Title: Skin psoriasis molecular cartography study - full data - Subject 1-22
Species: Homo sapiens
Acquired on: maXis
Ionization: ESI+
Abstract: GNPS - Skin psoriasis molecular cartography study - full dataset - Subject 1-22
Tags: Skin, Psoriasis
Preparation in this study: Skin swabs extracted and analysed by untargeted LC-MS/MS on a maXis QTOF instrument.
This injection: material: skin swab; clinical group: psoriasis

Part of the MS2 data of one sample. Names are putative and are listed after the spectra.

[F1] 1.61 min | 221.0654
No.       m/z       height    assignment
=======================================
1         87.0092   41
2         105.0175  74        C3H5O4+
3         111.0090  48        C5H3O3+
4         115.0115  50
5         115.0379  105       C5H7O3+
6         129.0182  262       C5H5O4+ loss of C3H8O3
7         139.0043  452
8         147.0282  364       C5H7O5+ loss of C3H6O2
9         151.0212  44
10        157.0124  423       C6H5O5+ loss of C2H8O2
11        157.0501  882       C7H9O4+ loss of CH2O2 + H2O
12        157.0945  42
13        175.0585  518
14        185.0443  999       C8H9O5+ loss of 2 H2O
15        186.0468  261
16        198.9730  57
17        202.1664  45
18        203.0547  375       C8H11O6+ loss of H2O
19        203.1025  49
[F2] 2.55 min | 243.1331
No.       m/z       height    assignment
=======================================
1         86.0950   71
2         111.0431  57        C6H7O2+
3         115.0884  80
4         129.0680  62
5         129.1158  56
6         133.1154  104
7         197.1298  673       C10H17N2O2+ loss of CH2O2
8         198.1264  122
9         207.1394  47
10        225.1513  113
11        243.1338  999       C11H19N2O4+ (precursor)
[F3] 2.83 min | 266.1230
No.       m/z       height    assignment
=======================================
1         115.0405  75
2         129.0204  43
3         139.0029  215
4         157.0131  135
5         157.0502  551       C7H9O4+
6         158.0529  97
7         175.0580  136
8         185.0452  524       C8H9O5+ loss of C2H11NO2
9         186.0451  71
10        203.0542  666       C8H11O6+ loss of C2H9NO
11        203.0909  692       C9H15O5+ loss of CH5NO2
12        204.0588  69
13        204.0931  61
14        249.0962  999       C10H17O7+ loss of NH3
15        250.1002  144
[F4] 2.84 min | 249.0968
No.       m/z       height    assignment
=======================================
1         115.0394  62        C5H7O3+
2         139.0025  274
3         157.0126  168
4         157.0487  999       C7H9O4+ loss of C3H8O3
5         158.0517  66
6         175.0590  133       C7H11O5+ loss of C3H6O2
7         185.0435  876       C8H9O5+ loss of C2H8O2
8         186.0475  74
9         203.0545  443       C8H11O6+ loss of C2H6O
10        203.0913  305       C9H15O5+ loss of CH2O2
11        249.0975  70        C10H17O7+ (precursor)
[F5] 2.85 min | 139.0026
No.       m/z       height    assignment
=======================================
1         111.0079  999       C5H3O3+ loss of CO
2         112.0153  45
3         129.0166  119
4         139.0023  892       C6H3O4+ (precursor)
[F6] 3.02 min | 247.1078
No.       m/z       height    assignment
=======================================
1         118.0621  41
2         159.0901  999
3         160.0805  189
4         160.1003  154
5         175.0540  201
6         188.0701  471       C11H10NO2+ loss of C2H5NO
7         201.1029  481       C12H13N2O+ loss of CH2O2
8         202.1065  138
9         205.0959  506       C11H13N2O2+ loss of C2H2O
10        205.8607  69
11        206.1051  201
12        229.1001  393
[F7] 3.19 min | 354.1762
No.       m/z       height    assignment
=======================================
1         117.0915  387       C6H13O2+
2         129.0205  41
3         135.1020  999       C6H15O3+
4         136.1045  46
5         157.0494  364       C7H9O4+
6         175.0600  88        C7H11O5+
7         183.0300  47        C8H7O5+
8         185.0817  49        C9H13O4+
9         229.0712  128
10        247.0801  58
11        263.1107  41
12        291.1421  262       C13H23O7+ loss of CH5NO2
13        301.1299  85        C14H21O7+ loss of 2 H2O + NH3
14        319.1372  190       C14H23O8+ loss of H2O + NH3
15        320.1435  74
16        337.1493  559       C14H25O9+ loss of NH3
17        338.1534  97
[F8] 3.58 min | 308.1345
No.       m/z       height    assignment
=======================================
1         157.0491  553       C7H9O4+
2         158.0506  52
3         203.0917  999       C9H15O5+
4         204.0891  41
5         213.0776  56        C10H13O5+ loss of C2H9NO3
6         245.0676  46        C10H13O7+ loss of C2H9NO
7         249.0961  120       C10H17O7+ loss of C2H5NO
8         273.0962  170       C12H17O7+ loss of H2O + NH3
9         291.1070  162       C12H19O8+ loss of NH3
[F9] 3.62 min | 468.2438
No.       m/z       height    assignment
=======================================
1         95.0502   63        C6H7O+
2         111.0437  113       C6H7O2+
3         133.0850  66        C6H13O3+
4         155.0692  203       C8H11O3+
5         173.0817  631       C8H13O4+
6         217.1083  999       C10H17O5+
7         218.1112  144
8         235.1154  193
9         236.1209  70
10        251.0478  70
11        261.1332  270       C12H21O6+
12        262.1466  75
13        323.1737  296       C17H25NO5+•
14        324.1767  89
15        345.1497  122
16        389.1835  167       C18H29O9+ loss of C2H9NO2
17        390.1797  78
18        433.2131  514
19        434.2162  213
20        445.2192  73
21        451.2147  658       C20H35O11+ loss of NH3
22        465.2404  65
[F10] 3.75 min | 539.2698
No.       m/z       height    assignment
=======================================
1         111.0441  62        C6H7O2+
2         129.0528  46
3         143.0692  49        C7H11O3+
4         155.0734  154
5         173.0810  574       C8H13O4+
6         217.1075  999       C10H17O5+
7         218.1160  68
8         235.1223  44
9         250.9092  49
10        261.1335  370       C12H21O6+
11        321.9389  46
12        323.1676  259
13        324.1740  57
14        370.2046  49
15        389.1866  62
16        390.1809  50
17        433.2063  858       C20H33O10+
18        434.2076  70
19        453.9514  48
20        477.2325  153       C22H37O11+ loss of C2H6O2
21        503.0676  42
22        539.2725  140       C24H43O13+ (precursor)
[F11] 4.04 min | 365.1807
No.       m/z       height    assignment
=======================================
1         115.0408  60
2         117.0918  278       C6H13O2+
3         135.1027  122       C6H15O3+
4         157.0495  999       C7H9O4+
5         158.0566  97
6         203.0907  758       C9H15O5+
7         204.0951  54
8         231.0855  51        C10H15O6+
9         245.1006  56        C11H17O6+
10        257.1033  92
11        275.1129  42        C12H19O7+ loss of C4H10O2
12        291.1447  146       C13H23O7+ loss of C3H6O2
13        365.1847  41        C16H29O9+ (precursor)
[F12] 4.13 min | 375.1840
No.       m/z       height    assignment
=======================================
1         163.0451  74
2         164.0590  58
3         165.0706  150       C13H9+
4         166.0763  305
5         173.1285  62        C8H17N2O2+
6         177.0913  99
7         201.0473  999       C13H10Cl+
8         202.0478  232
9         203.0399  96
10        247.1533  65
11        373.2104  64
12        375.1860  468       C21H28ClN2O2+ (precursor)
[F13] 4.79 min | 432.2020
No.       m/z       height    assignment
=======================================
1         137.0622  210
2         138.0686  58
3         164.0487  42
4         177.0919  223       C11H13O2+
5         178.0931  42
6         179.0708  999       C10H11O3+
7         180.0736  126
8         203.0741  67
9         219.1026  231       C13H15O3+
10        221.0793  198
11        222.0871  45
12        373.1669  72        C21H25O6+ loss of C2H5NO
13        397.1645  987       C23H25O6+ loss of H2O + NH3
14        398.1691  182
15        432.1993  316       C23H30NO7+ (precursor)
[F14] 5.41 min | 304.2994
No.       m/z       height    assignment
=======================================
1         91.0541   121       C7H7+
2         92.0587   6
3         136.1127  85        C9H14N+
4         137.1153  7
5         165.0571  5
6         212.2363  69        C14H30N+ loss of C7H8
7         213.2430  8
8         302.2849  8
9         304.2993  999       C21H38N+ (precursor)
[F15] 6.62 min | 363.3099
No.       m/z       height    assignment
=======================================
1         85.1043   58
2         89.0596   136
3         92.0610   33
4         107.0749  41
5         111.1202  39
6         127.1476  33
7         133.0863  178
8         134.0927  70
9         140.0844  41
10        151.0978  36        C6H15O4+
11        169.1969  43
12        177.1118  232
13        195.1236  366       C8H19O5+
14        196.1287  86
15        213.2262  64
16        257.2478  76        C16H33O2+
17        258.2690  36
18        269.3015  60
19        347.2606  27
20        349.1050  27
21        361.3646  84
22        363.3112  999       C20H43O5+ (precursor)
[F16] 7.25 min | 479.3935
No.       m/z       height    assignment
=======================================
1         83.0828   48
2         85.0988   62
3         89.0601   275
4         133.0846  357
5         134.0935  98
6         141.1629  75        C10H21+
7         151.0968  82        C6H15O4+
8         177.1115  425
9         195.1234  68        C8H19O5+
10        196.1273  55
11        197.2224  118
12        221.1412  82
13        239.1547  57
14        239.2270  52
15        283.1756  460       C12H27O7+
16        283.2617  107
17        284.1747  98
18        285.2774  248       C18H37O2+
19        286.2812  57
20        329.3074  135       C20H41O3+
21        477.3120  63
22        479.3930  999       C26H55O7+ (precursor)
[F17] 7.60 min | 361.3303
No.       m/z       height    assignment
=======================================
1         83.0852   118       C6H11+
2         89.0596   219
3         93.0697   91        C7H9+
4         97.1011   51        C7H13+
5         113.1367  76
6         127.1456  66
7         133.0853  344
8         139.1498  79
9         141.1615  58
10        151.0959  999       C6H15O4+
11        152.1000  72
12        189.1297  61
13        211.2488  47
14        225.1475  107
15        267.2691  122       C18H35O+ loss of C3H10O3
16        283.2654  80        C18H35O2+ loss of C3H10O2
17        285.2764  55
18        299.2555  57
19        299.2939  65        C19H39O2+ loss of C2H6O2
20        341.3140  123
21        342.3153  85
22        361.3315  516       C21H45O4+ (precursor)
[F18] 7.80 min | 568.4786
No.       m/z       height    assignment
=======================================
1         89.0601   143
2         133.0881  182
3         177.1111  146
4         178.1182  32
5         221.1408  42
6         313.3071  41
7         327.2059  85
8         551.4514  741       C30H63O8+ loss of NH3
9         552.4577  192
10        553.4512  91
11        568.4774  999       C30H66NO8+ (precursor)

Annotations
F1 (221.0654): Ion formula C8H13O7+; adduct and structure open. Likely class: Carboxylic acids and derivatives. Confidence 1.00.
F2 (243.1331): C11H19N2O4+; most likely C11H18N2O4 as [M+H]+. No structure assigned. Confidence 0.95.
Possible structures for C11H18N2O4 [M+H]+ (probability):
- 0.46 Pyroglutamylleucine, CC(C)CC(NC(=O)C1CCC(=O)N1)C(=O)O
- 0.29 PyroglutamylIsoleucine, CCC(C)C(NC(=O)C1CCC(=O)N1)C(=O)O
- 0.25 other
F3 (266.1230): C10H20NO7+; most likely C10H16O7 as [M+NH4]+. No structure assigned. Confidence 1.00.
Possible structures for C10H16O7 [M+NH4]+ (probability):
- 0.16 CCOC(=O)CC(O)(CC(=O)OCC)C(=O)O
- 0.16 5-ethoxy-3-ethoxycarbonyl-3-hydroxy-5-oxopentanoic acid, CCOC(=O)CC(O)(CC(=O)O)C(=O)OCC
- 0.03 3-ethoxy-3-ethoxycarbonylpentanedioic acid, CCOC(=O)C(CC(=O)O)(CC(=O)O)OCC
- 0.65 other
F4 (249.0968): Ion formula C10H17O7+; adduct and structure open. Likely class: Carboxylic acids and derivatives. Possibly an in-source product of F3.
F5 (139.0026): Ion formula C6H3O4+; adduct and structure open.
F6 (247.1078): Formula C13H14N2O3, ion [M+H]+. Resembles N-Acetyltryptophan (CC(=O)NC(Cc1c[nH]c2ccccc12)C(=O)O) but not peak for peak; possibly an isomer.
F7 (354.1762): C14H28NO9+; most likely C14H24O9 as [M+NH4]+. No structure assigned. Likely class: Carboxylic acids and derivatives. Confidence 0.93.
Possible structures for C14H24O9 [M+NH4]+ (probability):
- 0.49 CCOCCOCCOC(=O)CC(O)(CC(=O)OCC)C(=O)O
- 0.51 other
F8 (308.1345): C12H22NO8+; most likely C12H18O8 as [M+NH4]+. No structure assigned.
Possible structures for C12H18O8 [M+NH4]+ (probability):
- 0.17 3-acetyloxy-5-ethoxy-3-ethoxycarbonyl-5-oxopentanoic acid, CCOC(=O)CC(CC(=O)O)(OC(C)=O)C(=O)OCC
- 0.12 CCOC(=O)CC(O)(CC(=O)OC(C)=O)C(=O)OCC
- 0.03 CCOC(=O)CC(O)(CC(=O)OCC)C(=O)OC(C)=O
- 0.68 other
F9 (468.2438): Ion formula C20H38NO11+; adduct and structure open. Confidence 0.92.
F10 (539.2698): C24H43O13+; most likely C24H42O13 as [M+H]+. No structure assigned. Confidence 0.92.
Possible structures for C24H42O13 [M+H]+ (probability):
- 0.13 O=C(CCCCC(=O)OCCOCCOC(=O)CCCCC(=O)OCCOCCO)OCCOCCO (in silico)
- 0.87 other
F11 (365.1807): C16H29O9+; most likely C16H28O9 as [M+H]+. No structure assigned. Likely class: Carboxylic acids and derivatives. Confidence 0.93.
Possible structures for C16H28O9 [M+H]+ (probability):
- 0.19 CCOCCOCCOC(=O)CC(O)(CC(=O)OCC)C(=O)OCC (in silico)
- 0.81 other
F12 (375.1840): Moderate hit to Hydroxyzine, OCCOCCN1CCN(C(c2ccccc2)c2ccc(Cl)cc2)CC1; C21H27ClN2O2 as [M+H]+. The formula is firmer than the structure.
F13 (432.2020): C23H30NO7+; most likely C23H26O7 as [M+NH4]+. No structure assigned.
F14 (304.2994): Ion formula C21H38N+; adduct and structure open. Likely class: Benzene and substituted derivatives. Confidence 1.00.
F15 (363.3099): Tentative: 3,6,9,12-Tetraoxatetracosan-1-ol (C20H42O5, [M+H]+), CCCCCCCCCCCCOCCOCCOCCOCCO, or a close isomer. Branching and double-bond position are not determined by this spectrum.
F16 (479.3935): C26H55O7+; most likely C26H54O7 as [M+H]+. No structure assigned. Likely class: Organooxygen compounds.
Possible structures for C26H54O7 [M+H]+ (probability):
- 0.47 3,6,9,12,15,18-Hexaoxadotriacontan-1-ol, CCCCCCCCCCCCCCOCCOCCOCCOCCOCCOCCO
- 0.53 other
F17 (361.3303): Ion formula C21H45O4+; adduct and structure open.
F18 (568.4786): Ion formula C30H66NO8+; adduct and structure open.
